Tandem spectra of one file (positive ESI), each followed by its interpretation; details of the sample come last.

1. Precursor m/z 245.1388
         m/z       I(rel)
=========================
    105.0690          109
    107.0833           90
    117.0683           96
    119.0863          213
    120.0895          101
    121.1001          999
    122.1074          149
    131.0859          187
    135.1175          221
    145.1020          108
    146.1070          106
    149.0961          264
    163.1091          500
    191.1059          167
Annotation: Composition C12H21O5+; not identified further. This ion alone may not settle the call. Confidence 0.93. Retention 2.9 min.
Assigned peaks: m/z 105.0690 C8H9+ (loss of C4H12O5); m/z 119.0863 C9H11+ (loss of C3H10O5); m/z 121.1001 C9H13+ (loss of C3H8O5); m/z 131.0859 C10H11+ (loss of C2H10O5); m/z 135.1175 C10H15+ (loss of C2H6O5); m/z 145.1020 C11H13+ (loss of CH8O5); m/z 149.0961 C10H13O+ (loss of C2H8O4); m/z 191.1059 C12H15O2+ (loss of 3 H2O)

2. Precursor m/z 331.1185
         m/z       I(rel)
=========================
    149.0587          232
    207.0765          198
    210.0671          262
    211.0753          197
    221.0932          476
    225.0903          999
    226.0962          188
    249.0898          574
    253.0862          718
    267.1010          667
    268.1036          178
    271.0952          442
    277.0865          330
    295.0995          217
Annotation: C18H19O6+; most likely C18H18O6 as [M+H]+. No structure assigned. Confidence 0.96. Retention 3.7 min.
Assigned peaks: m/z 149.0587 C9H9O2+ (loss of C9H10O4); m/z 210.0671 C14H10O2+•; m/z 211.0753 C14H11O2+ (loss of C4H8O4); m/z 225.0903 C15H13O2+ (loss of C3H6O4); m/z 249.0898 C17H13O2+ (loss of CH6O4); m/z 253.0862 C16H13O3+ (loss of C2H6O3); m/z 267.1010 C17H15O3+ (loss of CH2O2 + H2O); m/z 271.0952 C16H15O4+ (loss of C2H4O2); m/z 277.0865 C18H13O3+ (loss of 3 H2O)

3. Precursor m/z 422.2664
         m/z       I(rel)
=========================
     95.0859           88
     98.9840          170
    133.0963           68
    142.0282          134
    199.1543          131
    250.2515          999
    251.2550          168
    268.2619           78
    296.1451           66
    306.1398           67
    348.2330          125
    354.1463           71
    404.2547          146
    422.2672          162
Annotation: Composition C20H41NO6P+; not identified further. Confidence 0.92. Retention 6.1 min.
Assigned peaks: m/z 95.0859 C7H11+; m/z 98.9840 H4O4P+; m/z 250.2515 C17H32N+ (loss of C3H9O6P); m/z 268.2619 C17H34NO+ (loss of C3H7O5P); m/z 404.2547 C20H39NO5P+ (loss of H2O); m/z 422.2672 C20H41NO6P+ (precursor)

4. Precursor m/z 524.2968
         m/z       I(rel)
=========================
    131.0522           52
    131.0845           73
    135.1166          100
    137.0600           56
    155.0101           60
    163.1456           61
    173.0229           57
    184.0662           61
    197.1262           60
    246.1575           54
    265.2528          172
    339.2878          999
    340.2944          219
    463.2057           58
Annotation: Composition C24H47NO9P+; not identified further. Confidence 0.98. Retention 6.5 min.
Assigned peaks: m/z 131.0845 C10H11+; m/z 135.1166 C10H15+; m/z 137.0600 C8H9O2+; m/z 155.0101 C3H8O5P+; m/z 265.2528 C18H33O+; m/z 339.2878 C21H39O3+ (loss of C3H8NO6P)

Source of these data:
Organism: Mus musculus
Acquired on: impact
Material: caecum tissue
Method: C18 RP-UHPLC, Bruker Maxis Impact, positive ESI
Health: healthy
Extract: methanol-water (1:1)
Data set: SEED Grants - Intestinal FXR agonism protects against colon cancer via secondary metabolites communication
